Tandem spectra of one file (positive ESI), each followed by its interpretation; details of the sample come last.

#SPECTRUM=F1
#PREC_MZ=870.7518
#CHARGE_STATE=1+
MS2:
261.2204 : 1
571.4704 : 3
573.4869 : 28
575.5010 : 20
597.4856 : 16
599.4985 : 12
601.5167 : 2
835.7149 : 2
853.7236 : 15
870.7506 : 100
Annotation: The ion is C55H100NO6+. Retention 604 s.
Peaks: 261.2204 = C18H29O+; 571.4704 = C37H63O4+; 573.4869 = C37H65O4+; 575.5010 = C37H67O4+; 597.4856 = C39H65O4+; 601.5167 = C39H69O4+; 835.7149 = C55H95O5+ loss of H2O + NH3; 870.7506 = C55H100NO6+ (precursor)

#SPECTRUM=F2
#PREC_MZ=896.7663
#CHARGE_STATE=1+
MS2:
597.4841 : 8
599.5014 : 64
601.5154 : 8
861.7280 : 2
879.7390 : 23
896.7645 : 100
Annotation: Level 4: C57H102NO6+. Retention 604 s.
Peaks: 599.5014 = C39H67O4+; 896.7645 = C57H102NO6+ (precursor)

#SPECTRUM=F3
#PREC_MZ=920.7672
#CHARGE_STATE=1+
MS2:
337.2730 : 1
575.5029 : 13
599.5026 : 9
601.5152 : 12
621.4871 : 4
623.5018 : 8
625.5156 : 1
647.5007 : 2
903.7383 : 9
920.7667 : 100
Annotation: The ion is C59H102NO6+. Retention 604 s.
Peaks: 337.2730 = C21H37O3+; 575.5029 = C37H67O4+; 599.5026 = C39H67O4+; 621.4871 = C41H65O4+; 623.5018 = C41H67O4+; 647.5007 = C43H67O4+; 920.7667 = C59H102NO6+ (precursor)

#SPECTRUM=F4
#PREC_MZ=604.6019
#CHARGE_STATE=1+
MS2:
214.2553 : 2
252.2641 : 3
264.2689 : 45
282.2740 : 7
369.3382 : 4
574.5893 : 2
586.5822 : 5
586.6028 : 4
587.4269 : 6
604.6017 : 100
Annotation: ceramide; Cer 18:1;O2/22:0; C40H79NO3; [M+H-H2O]+. Double-bond positions are not determined. Retention 621 s.
Peaks: 264.2689 = C18H34N+; 604.6017 = C40H78NO2+ (precursor)

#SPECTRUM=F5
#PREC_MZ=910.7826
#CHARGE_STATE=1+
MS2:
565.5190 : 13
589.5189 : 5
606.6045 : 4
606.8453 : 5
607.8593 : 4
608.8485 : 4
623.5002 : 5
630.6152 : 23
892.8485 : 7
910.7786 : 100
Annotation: [M+NH4]+ of TG 55:6, C58H100O6 (rule-based lipid annotation). Retention 622 s.
Peaks: 565.5190 = C36H69O4+; 589.5189 = C38H69O4+; 630.6152 = C46H78+•; 910.7786 = C58H104NO6+ (precursor)

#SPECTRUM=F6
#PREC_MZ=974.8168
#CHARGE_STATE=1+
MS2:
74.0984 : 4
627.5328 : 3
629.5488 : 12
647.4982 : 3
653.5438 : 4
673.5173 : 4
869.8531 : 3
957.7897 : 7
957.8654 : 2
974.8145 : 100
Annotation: The ion is C63H108NO6+. Retention 625 s.
Peaks: 627.5328 = C41H71O4+; 629.5488 = C41H73O4+; 653.5438 = C42H71NO4+•; 673.5173 = C45H69O4+; 957.7897 = C63H105O6+ loss of NH3; 974.8145 = C63H108NO6+ (precursor)

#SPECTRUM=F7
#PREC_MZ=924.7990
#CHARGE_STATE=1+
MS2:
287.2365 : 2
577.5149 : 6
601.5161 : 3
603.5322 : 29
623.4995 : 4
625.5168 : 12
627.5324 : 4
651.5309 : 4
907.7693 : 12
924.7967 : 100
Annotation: The ion is C59H106NO6+. Retention 627 s.
Peaks: 287.2365 = C20H31O+; 603.5322 = C39H71O4+; 625.5168 = C41H69O4+; 627.5324 = C41H71O4+; 924.7967 = C59H106NO6+ (precursor)

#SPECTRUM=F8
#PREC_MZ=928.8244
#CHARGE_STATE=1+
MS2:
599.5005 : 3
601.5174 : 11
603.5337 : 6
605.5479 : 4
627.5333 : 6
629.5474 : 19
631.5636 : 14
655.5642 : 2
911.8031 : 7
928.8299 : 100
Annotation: Ion C59H110NO6+, likely [M+NH4]+ of C59H106O6; structure open. Retention 645 s.
Peaks: 599.5005 = C39H67O4+; 601.5174 = C39H69O4+; 603.5337 = C39H71O4+; 605.5479 = C39H73O4+; 627.5333 = C41H71O4+; 629.5474 = C41H73O4+; 631.5636 = C41H75O4+; 655.5642 = C43H75O4+; 911.8031 = C59H107O6+ loss of NH3; 928.8299 = C59H110NO6+ (precursor)

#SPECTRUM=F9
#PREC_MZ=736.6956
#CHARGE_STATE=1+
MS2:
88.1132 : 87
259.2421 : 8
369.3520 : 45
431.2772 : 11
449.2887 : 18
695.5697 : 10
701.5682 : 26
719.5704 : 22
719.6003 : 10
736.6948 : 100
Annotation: The ion is C50H90NO2+. Retention 647 s.
Peaks: 259.2421 = C19H31+; 369.3520 = C27H45+; 736.6948 = C50H90NO2+ (precursor)

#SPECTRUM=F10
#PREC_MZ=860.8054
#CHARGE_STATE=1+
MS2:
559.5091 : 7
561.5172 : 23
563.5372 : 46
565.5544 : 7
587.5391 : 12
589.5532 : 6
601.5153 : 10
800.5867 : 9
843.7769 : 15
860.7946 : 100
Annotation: The ion is C55H106NO5+. Retention 650 s.
Peaks: 559.5091 = C37H67O3+; 561.5172 = C36H67NO3+•; 563.5372 = C37H71O3+; 565.5544 = C37H73O3+; 587.5391 = C39H71O3+; 589.5532 = C39H73O3+; 843.7769 = C55H103O5+ loss of NH3

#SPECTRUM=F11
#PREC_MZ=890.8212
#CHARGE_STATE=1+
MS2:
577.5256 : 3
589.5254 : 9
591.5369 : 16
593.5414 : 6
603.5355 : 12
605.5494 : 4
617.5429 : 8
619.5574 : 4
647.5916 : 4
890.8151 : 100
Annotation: The ion is C56H108NO6+. Class: Glycerolipids. Retention 650 s.
Peaks: 591.5369 = C38H71O4+; 603.5355 = C39H71O4+; 605.5494 = C39H73O4+; 617.5429 = C39H71NO4+•; 619.5574 = C39H73NO4+•; 890.8151 = C56H108NO6+ (precursor)

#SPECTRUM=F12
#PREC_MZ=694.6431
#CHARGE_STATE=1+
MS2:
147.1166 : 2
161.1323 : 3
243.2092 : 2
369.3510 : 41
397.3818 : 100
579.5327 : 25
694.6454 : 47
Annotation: [M+NH4]+ of C47H80O2: SE 29:1/18:2, CCCCCC=CCC=CCCCCCCCC(=O)OC1CCC2(C)C(=CCC3C2CCC2(C)C(C(C)CCC(CC)C(C)C)CCC32)C1, or an isomer much like it. Retention 663 s.
Structure candidates for C47H80O2 [M+NH4]+, most likely first: SE 29:1/18:2, CCCCCC=CCC=CCCCCCCCC(=O)OC1CCC2(C)C(=CCC3C2CCC2(C)C(C(C)CCC(CC)C(C)C)CCC32)C1: 0.46; CCCCCC1CC1CC1CC1CCCCCCCC(=O)OC1CCC2(C)C(=CCC3C2CCC2(C)C(C(C)CCCC(C)C)CCC32)C1: 0.09; other: 0.45
Peaks: 369.3510 = C27H45+; 397.3818 = C29H49+; 694.6454 = C47H84NO2+ (precursor)

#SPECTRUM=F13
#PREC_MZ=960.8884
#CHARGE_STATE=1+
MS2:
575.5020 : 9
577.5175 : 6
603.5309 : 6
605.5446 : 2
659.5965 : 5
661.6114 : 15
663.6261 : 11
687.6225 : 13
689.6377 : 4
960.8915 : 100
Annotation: The ion is C61H118NO6+. Retention 681 s.
Peaks: 575.5020 = C37H67O4+; 577.5175 = C37H69O4+; 659.5965 = C43H79O4+; 661.6114 = C43H81O4+; 663.6261 = C43H83O4+; 687.6225 = C44H81NO4+•; 689.6377 = C44H83NO4+•; 960.8915 = C61H118NO6+ (precursor)

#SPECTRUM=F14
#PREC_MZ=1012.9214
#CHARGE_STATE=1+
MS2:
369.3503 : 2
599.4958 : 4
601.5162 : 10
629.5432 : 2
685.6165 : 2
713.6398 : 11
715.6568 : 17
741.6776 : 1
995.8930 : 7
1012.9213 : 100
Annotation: The ion is C65H122NO6+. Retention 686 s.
Peaks: 369.3503 = C27H45+; 599.4958 = C38H65NO4+•; 601.5162 = C39H69O4+; 629.5432 = C40H71NO4+•; 685.6165 = C45H81O4+; 715.6568 = C47H87O4+; 741.6776 = C49H89O4+; 1012.9213 = C65H122NO6+ (precursor)

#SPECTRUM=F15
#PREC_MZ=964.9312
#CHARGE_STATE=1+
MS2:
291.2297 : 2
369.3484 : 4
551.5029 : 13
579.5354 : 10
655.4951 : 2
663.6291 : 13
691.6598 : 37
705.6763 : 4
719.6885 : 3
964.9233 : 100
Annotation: Ion formula probably C61H122NO6+. Retention 719 s.
Peaks: 551.5029 = C35H67O4+; 579.5354 = C37H71O4+; 663.6291 = C43H83O4+; 691.6598 = C45H87O4+; 705.6763 = C46H89O4+; 719.6885 = C47H91O4+; 964.9233 = C61H122NO6+ (precursor)

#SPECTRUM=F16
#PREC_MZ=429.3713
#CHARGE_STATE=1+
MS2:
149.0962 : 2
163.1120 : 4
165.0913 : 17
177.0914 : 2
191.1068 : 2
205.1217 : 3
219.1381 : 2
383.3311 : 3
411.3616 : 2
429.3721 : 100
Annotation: The ion is C29H49O2+. Retention 725 s.
Peaks: 149.0962 = C10H13O+; 163.1120 = C11H15O+; 165.0913 = C10H13O2+; 177.0914 = C11H13O2+; 191.1068 = C12H15O2+; 205.1217 = C13H17O2+; 219.1381 = C14H19O2+; 383.3311 = C27H43O+ loss of C2H6O; 411.3616 = C29H47O+ loss of H2O; 429.3721 = C29H49O2+ (precursor)

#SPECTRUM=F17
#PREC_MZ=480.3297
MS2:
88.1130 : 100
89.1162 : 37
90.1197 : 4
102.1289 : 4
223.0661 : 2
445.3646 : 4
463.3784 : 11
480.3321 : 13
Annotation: Unassigned. Retention 826 s.

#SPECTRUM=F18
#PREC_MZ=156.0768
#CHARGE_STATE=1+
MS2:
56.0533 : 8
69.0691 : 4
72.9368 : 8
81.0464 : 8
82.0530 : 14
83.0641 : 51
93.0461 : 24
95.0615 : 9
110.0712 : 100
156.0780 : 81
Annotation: C6H9N3O2, seen as [M+H]+. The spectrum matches histidine, NC(Cc1c[nH]cn1)C(=O)O (MSI level 2). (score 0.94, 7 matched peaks). Retention 1079 s.
Peaks: 93.0461 = C5H5N2+ loss of CH5NO2; 95.0615 = C5H7N2+ loss of CH3NO2; 110.0712 = C5H8N3+ histidine immonium; 156.0780 = C6H10N3O2+ (precursor)

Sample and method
Organism or sample type: Rattus norvegicus
Run details: method: reversed phase LC-QTOF; genotype: high capacity runner; treatment: ad libitum feeding; feeding state: Fast; time: 52 weeks of diet; material: plasma
Study: Metabolomics Workbench ST000758 - GNPS - Effects of caloric restriction in HCR/LCR rats
MassIVE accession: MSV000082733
